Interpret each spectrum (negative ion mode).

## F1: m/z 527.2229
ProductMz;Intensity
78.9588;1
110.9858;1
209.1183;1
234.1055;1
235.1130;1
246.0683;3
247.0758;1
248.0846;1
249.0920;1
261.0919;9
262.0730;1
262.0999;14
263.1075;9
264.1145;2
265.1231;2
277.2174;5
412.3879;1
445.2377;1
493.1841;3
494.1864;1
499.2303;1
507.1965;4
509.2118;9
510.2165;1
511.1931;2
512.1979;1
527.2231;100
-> Not annotated. Collision energy 27.5.

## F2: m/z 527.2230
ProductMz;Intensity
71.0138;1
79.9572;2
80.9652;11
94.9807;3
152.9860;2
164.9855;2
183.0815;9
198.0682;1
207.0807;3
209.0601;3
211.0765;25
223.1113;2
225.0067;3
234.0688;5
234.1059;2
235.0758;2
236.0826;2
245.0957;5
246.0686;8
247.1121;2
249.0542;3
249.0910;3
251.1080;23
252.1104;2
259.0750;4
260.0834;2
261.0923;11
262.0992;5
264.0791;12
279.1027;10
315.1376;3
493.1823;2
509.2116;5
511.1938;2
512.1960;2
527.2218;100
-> No annotation. Collision energy 27.5.

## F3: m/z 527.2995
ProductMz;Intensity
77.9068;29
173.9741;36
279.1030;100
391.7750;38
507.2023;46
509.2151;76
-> Not annotated. Collision energy 27.5.

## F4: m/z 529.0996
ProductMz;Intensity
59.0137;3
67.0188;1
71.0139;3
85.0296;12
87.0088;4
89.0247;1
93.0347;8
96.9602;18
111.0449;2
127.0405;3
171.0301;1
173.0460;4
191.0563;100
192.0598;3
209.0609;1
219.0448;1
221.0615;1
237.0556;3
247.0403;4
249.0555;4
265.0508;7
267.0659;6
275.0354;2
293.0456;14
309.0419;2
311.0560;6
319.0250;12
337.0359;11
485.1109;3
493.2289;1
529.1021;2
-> Likely formula C25H22O13 ([M-H]-, ion C25H21O13-). Collision energy 27.5.
Assigned peaks: 529.1021 precursor | 311.0560 C17H11O6- | 293.0456 C17H9O5- | 267.0659 C16H11O4- | 265.0508 C16H9O4- | 249.0555 C16H9O3- | 191.0563 C7H11O6- | 93.0347 C6H5O- | 87.0088 C3H3O3- | 85.0296 C4H5O2-

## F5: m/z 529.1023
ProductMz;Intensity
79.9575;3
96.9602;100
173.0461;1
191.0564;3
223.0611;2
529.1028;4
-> Tentative composition C22H25O13S-. Collision energy 27.5.
Assigned peaks: 529.1028 precursor | 96.9602 HO4S-

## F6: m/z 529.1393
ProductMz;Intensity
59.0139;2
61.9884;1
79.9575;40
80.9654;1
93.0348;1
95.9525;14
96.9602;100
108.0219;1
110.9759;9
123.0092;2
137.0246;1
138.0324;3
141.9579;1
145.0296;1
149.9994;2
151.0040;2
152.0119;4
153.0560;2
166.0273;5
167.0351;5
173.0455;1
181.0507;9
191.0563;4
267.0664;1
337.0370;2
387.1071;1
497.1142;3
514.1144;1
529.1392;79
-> Formula only (level 4): C23H30O12S, [M-H]-. Collision energy 27.5.
Assigned peaks: 529.1392 precursor | 181.0507 C9H9O4- | 167.0351 C8H7O4- | 110.9759 CH3O4S- | 96.9602 HO4S-

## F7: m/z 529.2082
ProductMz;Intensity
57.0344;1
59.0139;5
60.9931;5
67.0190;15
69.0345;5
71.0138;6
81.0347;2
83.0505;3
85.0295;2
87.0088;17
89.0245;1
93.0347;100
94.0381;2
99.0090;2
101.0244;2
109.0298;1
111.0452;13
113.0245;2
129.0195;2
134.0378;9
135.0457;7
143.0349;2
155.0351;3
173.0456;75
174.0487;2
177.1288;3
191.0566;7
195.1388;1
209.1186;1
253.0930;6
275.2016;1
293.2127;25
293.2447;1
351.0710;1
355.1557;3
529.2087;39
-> Tentative composition C28H33O10-. Collision energy 27.5.
Assigned peaks: 529.2087 precursor | 253.0930 C9H17O8- | 191.0566 C7H11O6- | 173.0456 C7H9O5- | 135.0457 C8H7O2- | 111.0452 C6H7O2- | 93.0347 C6H5O- | 87.0088 C3H3O3- | 71.0138 C3H3O2- | 69.0345 C4H5O- | 67.0190 C4H3O- | 60.9931 CHO3- | 59.0139 C2H3O2-

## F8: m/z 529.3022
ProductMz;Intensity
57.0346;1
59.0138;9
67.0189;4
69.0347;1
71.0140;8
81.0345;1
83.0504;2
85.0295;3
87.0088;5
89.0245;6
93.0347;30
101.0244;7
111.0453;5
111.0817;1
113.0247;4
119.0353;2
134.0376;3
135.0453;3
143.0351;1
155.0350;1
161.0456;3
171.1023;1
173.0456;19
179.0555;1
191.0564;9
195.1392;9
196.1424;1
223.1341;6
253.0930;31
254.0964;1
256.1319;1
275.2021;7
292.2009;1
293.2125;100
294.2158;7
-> Ion formula C27H45O10-; adduct and structure open. Likely class: Fatty Acyls. Collision energy 27.5.
Assigned peaks: 293.2125 C18H29O3- | 275.2021 C18H27O2- | 253.0930 C9H17O8- | 223.1341 C13H19O3- | 195.1392 C12H19O2- | 191.0564 C7H11O6- | 173.0456 C7H9O5- | 113.0247 C5H5O3- | 111.0453 C6H7O2- | 101.0244 C4H5O3- | 93.0347 C6H5O- | 89.0245 C3H5O3- | 87.0088 C3H3O3- | 71.0140 C3H3O2- | 67.0189 C4H3O- | 59.0138 C2H3O2-

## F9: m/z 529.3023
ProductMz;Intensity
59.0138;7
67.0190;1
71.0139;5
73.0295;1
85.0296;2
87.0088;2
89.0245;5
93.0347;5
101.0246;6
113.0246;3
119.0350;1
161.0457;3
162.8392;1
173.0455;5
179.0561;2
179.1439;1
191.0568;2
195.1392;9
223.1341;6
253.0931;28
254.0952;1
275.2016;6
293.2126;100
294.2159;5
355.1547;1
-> Ion formula C27H45O10-; adduct and structure open. Likely class: Fatty Acyls. Collision energy 27.5.
Assigned peaks: 293.2126 C18H29O3- | 275.2016 C18H27O2- | 253.0931 C9H17O8- | 223.1341 C13H19O3- | 195.1392 C12H19O2- | 173.0455 C7H9O5- | 101.0246 C4H5O3- | 93.0347 C6H5O- | 89.0245 C3H5O3- | 71.0139 C3H3O2- | 59.0138 C2H3O2-

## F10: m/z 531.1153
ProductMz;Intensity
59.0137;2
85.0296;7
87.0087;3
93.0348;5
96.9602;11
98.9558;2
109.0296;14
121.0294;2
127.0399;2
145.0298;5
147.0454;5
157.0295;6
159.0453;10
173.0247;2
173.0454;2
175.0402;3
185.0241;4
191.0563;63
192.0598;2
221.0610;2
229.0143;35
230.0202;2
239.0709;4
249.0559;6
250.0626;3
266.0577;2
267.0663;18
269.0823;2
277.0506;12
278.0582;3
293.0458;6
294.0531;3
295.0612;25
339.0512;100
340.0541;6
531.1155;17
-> Ion formula C25H23O13-; adduct and structure open. Collision energy 27.5.
Assigned peaks: 531.1155 precursor | 339.0512 C18H11O7- | 295.0612 C17H11O5- | 293.0458 C17H9O5- | 277.0506 C17H9O4- | 267.0663 C16H11O4- | 249.0559 C16H9O3- | 191.0563 C7H11O6- | 159.0453 C10H7O2- | 147.0454 C9H7O2- | 145.0298 C9H5O2- | 109.0296 C6H5O2- | 93.0348 C6H5O- | 85.0296 C4H5O2-

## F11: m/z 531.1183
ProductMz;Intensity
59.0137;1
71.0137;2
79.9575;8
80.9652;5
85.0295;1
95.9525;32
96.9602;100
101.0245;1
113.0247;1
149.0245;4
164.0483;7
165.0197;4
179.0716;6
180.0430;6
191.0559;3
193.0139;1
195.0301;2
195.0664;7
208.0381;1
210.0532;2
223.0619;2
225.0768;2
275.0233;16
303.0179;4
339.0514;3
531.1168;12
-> Unassigned. Collision energy 27.5.

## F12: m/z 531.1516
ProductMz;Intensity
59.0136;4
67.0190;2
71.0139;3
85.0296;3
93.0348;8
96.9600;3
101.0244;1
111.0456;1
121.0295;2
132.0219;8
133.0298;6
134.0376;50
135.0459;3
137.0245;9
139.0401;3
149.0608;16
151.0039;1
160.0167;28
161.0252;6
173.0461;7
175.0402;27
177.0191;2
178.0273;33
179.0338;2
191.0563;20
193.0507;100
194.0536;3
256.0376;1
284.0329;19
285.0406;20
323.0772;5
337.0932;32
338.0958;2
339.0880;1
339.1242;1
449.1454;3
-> Ion formula C26H27O12-; adduct and structure open. Likely class: Cinnamic acids and derivatives. Collision energy 27.5.
Assigned peaks: 337.0932 C16H17O8- | 323.0772 C15H15O8- | 285.0406 C15H9O6- | 284.0329 C15H8O6-• | 193.0507 C10H9O4- | 191.0563 C7H11O6- | 178.0273 C9H6O4-• | 175.0402 C10H7O3- | 173.0461 C7H9O5- | 161.0252 C9H5O3- | 149.0608 C9H9O2- | 137.0245 C7H5O3- | 134.0376 C8H6O2-• | 133.0298 C8H5O2- | 93.0348 C6H5O-

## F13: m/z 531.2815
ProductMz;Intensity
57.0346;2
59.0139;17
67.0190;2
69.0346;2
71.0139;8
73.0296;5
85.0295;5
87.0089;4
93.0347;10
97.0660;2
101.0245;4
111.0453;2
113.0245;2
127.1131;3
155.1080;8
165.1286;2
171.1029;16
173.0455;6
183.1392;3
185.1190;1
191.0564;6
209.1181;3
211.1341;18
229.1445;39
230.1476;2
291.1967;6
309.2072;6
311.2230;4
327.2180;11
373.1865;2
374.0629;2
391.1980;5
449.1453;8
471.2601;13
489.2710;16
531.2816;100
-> Ion formula C26H43O11-; adduct and structure open. Collision energy 27.5.
Assigned peaks: 531.2816 precursor | 489.2710 C24H41O10- loss of C2H2O | 471.2601 C24H39O9- loss of C2H4O2 | 391.1980 C18H31O9- | 327.2180 C18H31O5- | 311.2230 C18H31O4- | 309.2072 C18H29O4- | 291.1967 C18H27O3- | 229.1445 C12H21O4- | 211.1341 C12H19O3- | 209.1181 C12H17O3- | 191.0564 C7H11O6- | 183.1392 C11H19O2- | 173.0455 C7H9O5- | 171.1029 C9H15O3- | 165.1286 C11H17O- | 155.1080 C9H15O2- | 127.1131 C8H15O- | 113.0245 C5H5O3- | 111.0453 C6H7O2- | 101.0245 C4H5O3- | 97.0660 C6H9O- | 93.0347 C6H5O- | 87.0089 C3H3O3- | 85.0295 C4H5O2- | 73.0296 C3H5O2- | 71.0139 C3H3O2- | 69.0346 C4H5O- | 67.0190 C4H3O- | 59.0139 C2H3O2- | 57.0346 C3H5O-

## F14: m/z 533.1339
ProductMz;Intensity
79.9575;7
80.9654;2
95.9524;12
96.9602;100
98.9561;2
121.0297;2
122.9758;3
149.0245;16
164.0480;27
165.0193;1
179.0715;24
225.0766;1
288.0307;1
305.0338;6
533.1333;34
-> Best formula C22H30O13S as [M-H]-; not identified further. Collision energy 27.5.
Assigned peaks: 533.1333 precursor | 305.0338 C11H13O8S- | 179.0715 C10H11O3- | 164.0480 C9H8O3-• | 149.0245 C8H5O3- | 96.9602 HO4S-

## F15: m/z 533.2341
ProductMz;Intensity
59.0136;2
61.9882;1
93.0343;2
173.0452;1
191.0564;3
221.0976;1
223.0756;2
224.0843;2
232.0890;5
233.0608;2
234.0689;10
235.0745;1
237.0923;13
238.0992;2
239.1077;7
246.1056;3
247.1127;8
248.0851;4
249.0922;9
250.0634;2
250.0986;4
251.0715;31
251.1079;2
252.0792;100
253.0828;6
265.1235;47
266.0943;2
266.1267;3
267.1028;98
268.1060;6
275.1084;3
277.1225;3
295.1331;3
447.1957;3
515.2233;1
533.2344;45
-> Not annotated. Collision energy 27.5.

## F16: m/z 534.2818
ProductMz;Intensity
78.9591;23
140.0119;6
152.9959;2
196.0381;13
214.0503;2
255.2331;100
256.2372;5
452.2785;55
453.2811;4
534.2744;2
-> No confident match or formula. Collision energy 27.5.

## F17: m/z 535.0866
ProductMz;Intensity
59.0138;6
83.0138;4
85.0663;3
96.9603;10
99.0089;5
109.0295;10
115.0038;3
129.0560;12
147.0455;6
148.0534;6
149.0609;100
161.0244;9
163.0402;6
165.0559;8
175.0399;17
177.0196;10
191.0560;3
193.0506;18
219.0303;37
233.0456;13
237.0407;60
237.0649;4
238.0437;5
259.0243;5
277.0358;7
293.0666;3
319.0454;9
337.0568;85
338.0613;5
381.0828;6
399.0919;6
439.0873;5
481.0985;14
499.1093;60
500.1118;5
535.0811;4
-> Likely formula C21H24O14 ([M+Cl]-, ion C21H24ClO14-). Collision energy 27.5.
Assigned peaks: 535.0811 precursor | 499.1093 C21H23O14- loss of HCl | 481.0985 C21H21O13- loss of H3ClO | 381.0828 C17H17O10- | 337.0568 C15H13O9- | 319.0454 C9H16ClO10- | 277.0358 C13H9O7- | 237.0407 C11H9O6- | 233.0456 C12H9O5- | 219.0303 C11H7O5- | 193.0506 C10H9O4- | 177.0196 C9H5O4- | 175.0399 C10H7O3- | 165.0559 C9H9O3- | 163.0402 C9H7O3- | 161.0244 C9H5O3- | 149.0609 C9H9O2- | 147.0455 C9H7O2- | 129.0560 C6H9O3- | 109.0295 C6H5O2- | 99.0089 C4H3O3- | 83.0138 C4H3O2- | 59.0138 C2H3O2-

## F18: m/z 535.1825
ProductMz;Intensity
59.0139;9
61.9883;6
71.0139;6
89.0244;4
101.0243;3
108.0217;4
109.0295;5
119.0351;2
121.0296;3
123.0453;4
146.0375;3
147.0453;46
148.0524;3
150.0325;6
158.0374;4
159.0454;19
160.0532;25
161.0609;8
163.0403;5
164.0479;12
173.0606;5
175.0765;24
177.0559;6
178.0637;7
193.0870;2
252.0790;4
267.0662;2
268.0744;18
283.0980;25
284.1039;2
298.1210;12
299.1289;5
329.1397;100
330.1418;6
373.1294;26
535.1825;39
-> Likely formula C26H32O12 ([M-H]-, ion C26H31O12-). Likely class: Lignan glycosides. Collision energy 27.5.
Assigned peaks: 535.1825 precursor | 373.1294 C20H21O7- | 329.1397 C19H21O5- | 299.1289 C18H19O4- | 298.1210 C18H18O4-• | 283.0980 C17H15O4- | 268.0744 C16H12O4-• | 177.0559 C10H9O3- | 175.0765 C11H11O2- | 173.0606 C11H9O2- | 164.0479 C9H8O3-• | 163.0403 C9H7O3- | 161.0609 C10H9O2- | 160.0532 C10H8O2-• | 159.0454 C10H7O2- | 147.0453 C9H7O2- | 109.0295 C6H5O2- | 89.0244 C3H5O3- | 71.0139 C3H3O2- | 59.0139 C2H3O2-

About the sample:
Source given for the study: Juncus setchuensis
Acquired on: Q Exactive
Title: Reference metabolome of Juncus setchuensis, several tissues, redundant spectra removed
